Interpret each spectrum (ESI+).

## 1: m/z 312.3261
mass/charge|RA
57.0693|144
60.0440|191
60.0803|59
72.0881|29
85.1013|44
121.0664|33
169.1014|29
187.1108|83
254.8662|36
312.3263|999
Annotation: Ion formula C20H42NO+; adduct and structure open. RT 4.3 min.
Peak formulas, by exact mass: 312.3263 C20H42NO+ (precursor) | 85.1013 C6H13+ | 60.0803 C3H10N+ | 60.0440 C2H6NO+ | 57.0693 C4H9+

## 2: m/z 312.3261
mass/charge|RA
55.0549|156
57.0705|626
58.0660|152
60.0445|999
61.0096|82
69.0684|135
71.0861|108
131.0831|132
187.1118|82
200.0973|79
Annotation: Ion formula C20H42NO+; adduct and structure open. RT 4.4 min.
Peak formulas, by exact mass: 71.0861 C5H11+ | 60.0445 C2H6NO+ | 58.0660 C3H8N+ | 57.0705 C4H9+ | 55.0549 C4H7+

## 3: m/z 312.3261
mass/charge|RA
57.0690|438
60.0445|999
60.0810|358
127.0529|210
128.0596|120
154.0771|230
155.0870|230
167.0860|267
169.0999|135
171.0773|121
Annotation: Ion formula C20H42NO+; adduct and structure open. RT 4.4 min.
Peak formulas, by exact mass: 60.0810 C3H10N+ | 60.0445 C2H6NO+ | 57.0690 C4H9+

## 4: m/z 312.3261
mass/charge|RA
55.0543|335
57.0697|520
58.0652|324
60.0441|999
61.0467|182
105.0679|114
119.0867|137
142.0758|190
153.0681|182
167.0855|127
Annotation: Ion formula C20H42NO+; adduct and structure open. RT 4.4 min.
Peak formulas, by exact mass: 60.0441 C2H6NO+ | 58.0652 C3H8N+ | 57.0697 C4H9+ | 55.0543 C4H7+

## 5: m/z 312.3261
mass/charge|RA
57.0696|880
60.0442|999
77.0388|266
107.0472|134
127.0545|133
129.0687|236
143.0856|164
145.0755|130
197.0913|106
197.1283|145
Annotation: Ion formula C20H42NO+; adduct and structure open. RT 4.5 min.
Peak formulas, by exact mass: 60.0442 C2H6NO+ | 57.0696 C4H9+

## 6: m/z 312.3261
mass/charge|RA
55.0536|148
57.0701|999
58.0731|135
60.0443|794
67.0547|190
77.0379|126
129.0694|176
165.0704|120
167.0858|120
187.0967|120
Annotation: Ion formula C20H42NO+; adduct and structure open. RT 4.6 min.
Peak formulas, by exact mass: 67.0547 C5H7+ | 60.0443 C2H6NO+ | 57.0701 C4H9+ | 55.0536 C4H7+

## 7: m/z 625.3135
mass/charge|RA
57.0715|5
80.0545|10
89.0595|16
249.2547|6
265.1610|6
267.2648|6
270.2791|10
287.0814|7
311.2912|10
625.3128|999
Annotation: Unknown. RT 4.7 min.

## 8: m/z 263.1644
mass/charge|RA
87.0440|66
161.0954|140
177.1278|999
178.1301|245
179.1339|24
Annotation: Ion formula C16H23O3+; adduct and structure open. May be an in-source fragment. RT 4.8 min.
Peak formulas, by exact mass: 177.1278 C12H17O+ | 161.0954 C11H13O+ | 87.0440 C4H7O2+

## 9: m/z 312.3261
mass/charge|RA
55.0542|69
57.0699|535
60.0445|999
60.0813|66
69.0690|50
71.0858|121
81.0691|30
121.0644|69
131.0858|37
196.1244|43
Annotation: Ion C20H42NO+, likely [M+H]+ of C20H41NO; structure open. RT 4.9 min.
Structure candidates for C20H41NO [M+H]+, most likely first: N-octadecylacetamide, CCCCCCCCCCCCCCCCCCNC(C)=O, p=27% | not listed, p=73%
Peak formulas, by exact mass: 71.0858 C5H11+ | 69.0690 C5H9+ | 60.0813 C3H10N+ | 60.0445 C2H6NO+ | 57.0699 C4H9+ | 55.0542 C4H7+

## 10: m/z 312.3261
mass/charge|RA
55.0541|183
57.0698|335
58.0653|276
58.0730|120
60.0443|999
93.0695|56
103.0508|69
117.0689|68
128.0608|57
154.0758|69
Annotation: Ion formula C20H42NO+; adduct and structure open. RT 4.9 min.
Peak formulas, by exact mass: 93.0695 C7H9+ | 60.0443 C2H6NO+ | 58.0653 C3H8N+ | 57.0698 C4H9+ | 55.0541 C4H7+

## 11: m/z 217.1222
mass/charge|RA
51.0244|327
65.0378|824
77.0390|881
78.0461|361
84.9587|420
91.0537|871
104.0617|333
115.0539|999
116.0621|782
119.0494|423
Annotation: Ion formula C14H17O2+; adduct and structure open. RT 4.9 min.
Peak formulas, by exact mass: 119.0494 C8H7O+ | 116.0621 C9H8+• | 115.0539 C9H7+ | 104.0617 C8H8+• | 91.0537 C7H7+ | 78.0461 C6H6+• | 77.0390 C6H5+ | 65.0378 C5H5+

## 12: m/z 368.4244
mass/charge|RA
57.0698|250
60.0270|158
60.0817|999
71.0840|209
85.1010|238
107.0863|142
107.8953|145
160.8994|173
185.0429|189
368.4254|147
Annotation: Ion formula C25H54N+; adduct and structure open. RT 5.1 min.
Structure candidates for C25H54N [M]+, most likely first: docosyl(trimethyl)azanium, CCCCCCCCCCCCCCCCCCCCCC[N+](C)(C)C, p=30% | not listed, p=70%
Peak formulas, by exact mass: 368.4254 C25H54N+ (precursor) | 85.1010 C6H13+ | 60.0817 C3H10N+ | 57.0698 C4H9+

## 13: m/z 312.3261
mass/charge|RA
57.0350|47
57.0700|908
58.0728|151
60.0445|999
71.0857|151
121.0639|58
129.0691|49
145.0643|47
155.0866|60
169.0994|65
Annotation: Ion C20H42NO+, likely [M+H]+ of C20H41NO; structure open. RT 5.6 min.
Structure candidates for C20H41NO [M+H]+, most likely first: N-octadecylacetamide, CCCCCCCCCCCCCCCCCCNC(C)=O, p=27% | not listed, p=73%
Peak formulas, by exact mass: 71.0857 C5H11+ | 60.0445 C2H6NO+ | 57.0700 C4H9+

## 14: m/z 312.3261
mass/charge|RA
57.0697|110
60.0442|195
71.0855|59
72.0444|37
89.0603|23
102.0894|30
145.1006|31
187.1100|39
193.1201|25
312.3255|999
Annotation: Ion formula C20H42NO+; adduct and structure open. RT 5.6 min.
Structure candidates for C20H41NO [M+H]+, most likely first: N-octadecylacetamide, CCCCCCCCCCCCCCCCCCNC(C)=O, p=18% | not listed, p=82%
Peak formulas, by exact mass: 312.3255 C20H42NO+ (precursor) | 72.0444 C3H6NO+ | 71.0855 C5H11+ | 60.0442 C2H6NO+ | 57.0697 C4H9+

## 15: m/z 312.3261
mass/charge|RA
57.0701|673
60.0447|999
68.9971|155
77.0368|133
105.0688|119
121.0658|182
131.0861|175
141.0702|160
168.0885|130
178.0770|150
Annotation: Ion formula C20H42NO+; adduct and structure open. RT 5.6 min.
Peak formulas, by exact mass: 60.0447 C2H6NO+ | 57.0701 C4H9+

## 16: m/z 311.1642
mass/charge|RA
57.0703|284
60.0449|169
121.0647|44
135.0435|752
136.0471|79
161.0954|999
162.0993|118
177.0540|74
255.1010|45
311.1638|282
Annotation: Avobenzone, COc1ccc(C(=O)CC(=O)c2ccc(C(C)(C)C)cc2)cc1; C20H22O3, [M+H]+. No standard was run. Likely class: Linear 1,3-diarylpropanoids. RT 5.7 min.
Structure candidates for C20H22O3 [M+H]+, most likely first: Avobenzone, COc1ccc(C(=O)CC(=O)c2ccc(C(C)(C)C)cc2)cc1, p=94% | not listed, p=6%
Peak formulas, by exact mass: 311.1638 C20H23O3+ (precursor) | 255.1010 C16H15O3+ | 177.0540 C10H9O3+ | 161.0954 C11H13O+ | 135.0435 C8H7O2+ methylenedioxybenzyl or methoxybenzoyl | 121.0647 C8H9O+ | 57.0703 C4H9+

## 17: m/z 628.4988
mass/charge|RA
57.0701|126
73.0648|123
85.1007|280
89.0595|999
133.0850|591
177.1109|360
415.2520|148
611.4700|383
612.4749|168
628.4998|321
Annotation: Ion C32H70NO10+, likely [M+NH4]+ of C32H66O10; structure open. RT 5.8 min.
Structure candidates for C32H66O10 [M+NH4]+, most likely first: CCCCCCCCCCCCCCOCCOCCOCCOCCOCCOCCOCCOCCOCCO, p=50% | not listed, p=50%
Peak formulas, by exact mass: 628.4998 C32H70NO10+ (precursor) | 611.4700 C32H67O10+ | 415.2520 C18H39O10+ | 133.0850 C6H13O3+ | 89.0595 C4H9O2+ | 85.1007 C6H13+ | 73.0648 C4H9O+ | 57.0701 C4H9+

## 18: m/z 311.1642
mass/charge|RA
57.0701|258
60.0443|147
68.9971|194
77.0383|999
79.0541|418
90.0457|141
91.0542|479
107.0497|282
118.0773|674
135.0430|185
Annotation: Ion formula C20H23O3+; adduct and structure open. RT 5.8 min.
Peak formulas, by exact mass: 135.0430 C8H7O2+ | 118.0773 C9H10+• | 107.0497 C7H7O+ | 91.0542 C7H7+ | 90.0457 C7H6+• | 79.0541 C6H7+ | 77.0383 C6H5+ | 68.9971 C3HO2+ | 57.0701 C4H9+

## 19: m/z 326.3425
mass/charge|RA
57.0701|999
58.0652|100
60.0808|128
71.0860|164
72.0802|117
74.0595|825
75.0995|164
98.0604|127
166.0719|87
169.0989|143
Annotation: Ion formula C21H44NO+; adduct and structure open. RT 6.1 min.
Peak formulas, by exact mass: 74.0595 C3H8NO+ | 72.0802 C4H10N+ | 71.0860 C5H11+ | 60.0808 C3H10N+ | 58.0652 C3H8N+ | 57.0701 C4H9+

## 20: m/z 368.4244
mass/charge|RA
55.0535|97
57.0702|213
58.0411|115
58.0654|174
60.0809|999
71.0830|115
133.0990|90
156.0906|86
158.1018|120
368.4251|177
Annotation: Ion formula C25H54N+; adduct and structure open. Likely class: Organonitrogen compounds. RT 6.2 min.
Structure candidates for C25H54N [M]+, most likely first: docosyl(trimethyl)azanium, CCCCCCCCCCCCCCCCCCCCCC[N+](C)(C)C, p=29% | not listed, p=71%
Peak formulas, by exact mass: 368.4251 C25H54N+ (precursor) | 60.0809 C3H10N+ | 58.0654 C3H8N+ | 57.0702 C4H9+ | 55.0535 C4H7+

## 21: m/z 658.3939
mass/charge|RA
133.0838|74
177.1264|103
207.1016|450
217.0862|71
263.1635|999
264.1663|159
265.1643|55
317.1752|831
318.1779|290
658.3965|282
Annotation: Unknown. RT 6.2 min.

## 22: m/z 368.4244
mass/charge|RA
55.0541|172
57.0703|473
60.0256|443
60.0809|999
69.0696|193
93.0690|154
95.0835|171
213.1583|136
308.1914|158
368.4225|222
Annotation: Ion formula C25H54N+; adduct and structure open. Likely class: Organonitrogen compounds. RT 6.3 min.
Structure candidates for C25H54N [M]+, most likely first: docosyl(trimethyl)azanium, CCCCCCCCCCCCCCCCCCCCCC[N+](C)(C)C, p=29% | not listed, p=71%
Peak formulas, by exact mass: 368.4225 C25H54N+ (precursor) | 69.0696 C5H9+ | 60.0809 C3H10N+ | 57.0703 C4H9+ | 55.0541 C4H7+

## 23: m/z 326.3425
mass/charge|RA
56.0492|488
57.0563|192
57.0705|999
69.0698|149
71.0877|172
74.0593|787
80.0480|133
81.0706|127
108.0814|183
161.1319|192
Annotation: Ion formula C21H44NO+; adduct and structure open. RT 6.4 min.
Peak formulas, by exact mass: 81.0706 C6H9+ | 74.0593 C3H8NO+ | 69.0698 C5H9+ | 57.0705 C4H9+ | 56.0492 C3H6N+

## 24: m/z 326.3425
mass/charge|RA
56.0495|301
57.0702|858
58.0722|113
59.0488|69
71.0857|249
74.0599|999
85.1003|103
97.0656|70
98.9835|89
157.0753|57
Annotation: Ion formula C21H44NO+; adduct and structure open. RT 6.4 min.
Peak formulas, by exact mass: 97.0656 C6H9O+ | 85.1003 C6H13+ | 74.0599 C3H8NO+ | 71.0857 C5H11+ | 59.0488 C3H7O+ | 57.0702 C4H9+ | 56.0495 C3H6N+

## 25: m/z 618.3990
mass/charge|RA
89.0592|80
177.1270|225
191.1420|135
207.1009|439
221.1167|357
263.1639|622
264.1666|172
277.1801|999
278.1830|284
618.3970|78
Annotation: Unknown. RT 6.4 min.

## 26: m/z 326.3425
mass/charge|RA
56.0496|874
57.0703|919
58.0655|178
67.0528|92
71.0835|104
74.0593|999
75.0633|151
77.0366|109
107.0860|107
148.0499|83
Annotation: Ion formula C21H44NO+; adduct and structure open. RT 6.5 min.
Peak formulas, by exact mass: 107.0860 C8H11+ | 74.0593 C3H8NO+ | 58.0655 C3H8N+ | 57.0703 C4H9+ | 56.0496 C3H6N+

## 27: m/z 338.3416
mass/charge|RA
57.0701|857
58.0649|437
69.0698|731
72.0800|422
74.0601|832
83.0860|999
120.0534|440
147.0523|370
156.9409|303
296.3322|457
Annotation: Ion formula C22H44NO+; adduct and structure open. RT 6.6 min.
Peak formulas, by exact mass: 296.3322 C20H42N+ | 83.0860 C6H11+ | 74.0601 C3H8NO+ | 72.0800 C4H10N+ | 69.0698 C5H9+ | 58.0649 C3H8N+ | 57.0701 C4H9+

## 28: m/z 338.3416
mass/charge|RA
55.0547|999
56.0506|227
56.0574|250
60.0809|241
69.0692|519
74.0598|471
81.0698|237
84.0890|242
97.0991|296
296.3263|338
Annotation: Ion formula C22H44NO+; adduct and structure open. RT 6.6 min.
Peak formulas, by exact mass: 81.0698 C6H9+ | 74.0598 C3H8NO+ | 69.0692 C5H9+ | 60.0809 C3H10N+ | 55.0547 C4H7+

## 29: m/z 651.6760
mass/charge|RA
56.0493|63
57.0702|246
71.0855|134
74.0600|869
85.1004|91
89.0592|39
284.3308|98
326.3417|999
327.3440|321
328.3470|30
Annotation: Ion formula C42H87N2O2+; adduct and structure open. RT 6.8 min.
Peak formulas, by exact mass: 326.3417 C21H44NO+ | 284.3308 C19H42N+ | 85.1004 C6H13+ | 74.0600 C3H8NO+ | 71.0855 C5H11+ | 57.0702 C4H9+ | 56.0493 C3H6N+

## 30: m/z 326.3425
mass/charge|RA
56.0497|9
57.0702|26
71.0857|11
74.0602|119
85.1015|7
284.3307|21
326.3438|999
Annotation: Ion C21H44NO+, likely [M+H]+ of C21H43NO; structure open. RT 6.9 min.
Structure candidates for C21H43NO [M+H]+, most likely first: N-methyl-N-octadecylacetamide, CCCCCCCCCCCCCCCCCCN(C)C(C)=O, p=29% | not listed, p=71%
Peak formulas, by exact mass: 326.3438 C21H44NO+ (precursor) | 284.3307 C19H42N+ | 85.1015 C6H13+ | 74.0602 C3H8NO+ | 71.0857 C5H11+ | 57.0702 C4H9+ | 56.0497 C3H6N+

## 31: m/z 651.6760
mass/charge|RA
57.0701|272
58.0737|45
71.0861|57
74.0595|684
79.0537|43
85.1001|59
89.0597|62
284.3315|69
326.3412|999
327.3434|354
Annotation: Ion formula C42H87N2O2+; adduct and structure open. RT 7.2 min.
Peak formulas, by exact mass: 326.3412 C21H44NO+ | 284.3315 C19H42N+ | 79.0537 C6H7+ | 74.0595 C3H8NO+ | 71.0861 C5H11+ | 57.0701 C4H9+

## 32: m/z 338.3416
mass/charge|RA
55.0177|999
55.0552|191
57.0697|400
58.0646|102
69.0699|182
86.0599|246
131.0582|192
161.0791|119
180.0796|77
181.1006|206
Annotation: Tentative composition C22H44NO+. RT 7.2 min.
Peak formulas, by exact mass: 86.0599 C4H8NO+ | 69.0699 C5H9+ | 58.0646 C3H8N+ | 57.0697 C4H9+ | 55.0552 C4H7+ | 55.0177 C3H3O+

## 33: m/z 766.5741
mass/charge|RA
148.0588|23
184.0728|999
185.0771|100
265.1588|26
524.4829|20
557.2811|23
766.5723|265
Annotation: Level 3: PC O-36:5 | C44H80NO7P | [M+H]+. RT 7.2 min.
Peak formulas, by exact mass: 766.5723 C44H81NO7P+ (precursor) | 184.0728 C5H15NO4P+

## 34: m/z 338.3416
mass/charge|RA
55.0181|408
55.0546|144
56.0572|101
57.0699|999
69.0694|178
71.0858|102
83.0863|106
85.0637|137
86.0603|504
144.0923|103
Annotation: Ion formula C22H44NO+; adduct and structure open. RT 7.3 min.
Structure candidates for C22H43NO [M+H]+, most likely first: N-butyloctadec-9-enamide, CCCCCCCCC=CCCCCCCCC(=O)NCCCC, p=13% | not listed, p=87%
Peak formulas, by exact mass: 86.0603 C4H8NO+ | 83.0863 C6H11+ | 71.0858 C5H11+ | 69.0694 C5H9+ | 57.0699 C4H9+ | 55.0546 C4H7+ | 55.0181 C3H3O+

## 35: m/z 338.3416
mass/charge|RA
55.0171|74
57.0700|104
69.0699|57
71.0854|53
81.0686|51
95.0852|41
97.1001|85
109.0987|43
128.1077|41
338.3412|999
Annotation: Ion formula C22H44NO+; adduct and structure open. RT 7.3 min.
Peak formulas, by exact mass: 338.3412 C22H44NO+ (precursor) | 128.1077 C7H14NO+ | 95.0852 C7H11+ | 71.0854 C5H11+ | 69.0699 C5H9+ | 57.0700 C4H9+ | 55.0171 C3H3O+

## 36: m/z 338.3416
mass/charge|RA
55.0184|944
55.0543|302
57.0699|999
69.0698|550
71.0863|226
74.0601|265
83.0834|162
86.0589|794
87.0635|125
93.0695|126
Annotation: Ion formula C22H44NO+; adduct and structure open. RT 7.3 min.
Peak formulas, by exact mass: 93.0695 C7H9+ | 74.0601 C3H8NO+ | 71.0863 C5H11+ | 69.0698 C5H9+ | 57.0699 C4H9+ | 55.0543 C4H7+ | 55.0184 C3H3O+

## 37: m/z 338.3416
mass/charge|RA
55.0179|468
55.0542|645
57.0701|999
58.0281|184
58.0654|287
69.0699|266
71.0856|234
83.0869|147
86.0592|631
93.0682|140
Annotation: Ion formula C22H44NO+; adduct and structure open. RT 7.4 min.
Peak formulas, by exact mass: 86.0592 C4H8NO+ | 71.0856 C5H11+ | 69.0699 C5H9+ | 58.0654 C3H8N+ | 58.0281 C2H4NO+ | 57.0701 C4H9+ | 55.0542 C4H7+ | 55.0179 C3H3O+

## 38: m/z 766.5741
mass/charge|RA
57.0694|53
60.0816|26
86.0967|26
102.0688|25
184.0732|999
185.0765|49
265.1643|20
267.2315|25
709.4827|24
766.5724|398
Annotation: Lipid: PC O-36:5 (C44H80NO7P, [M+H]+). RT 7.4 min.
Peak formulas, by exact mass: 766.5724 C44H81NO7P+ (precursor) | 184.0732 C5H15NO4P+ | 57.0694 C4H9+

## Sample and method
MS platform: 6545 Q-TOF LC/MS
Method: Agilent 6545 Q-TOF LC/MS
Run type: blank
Project: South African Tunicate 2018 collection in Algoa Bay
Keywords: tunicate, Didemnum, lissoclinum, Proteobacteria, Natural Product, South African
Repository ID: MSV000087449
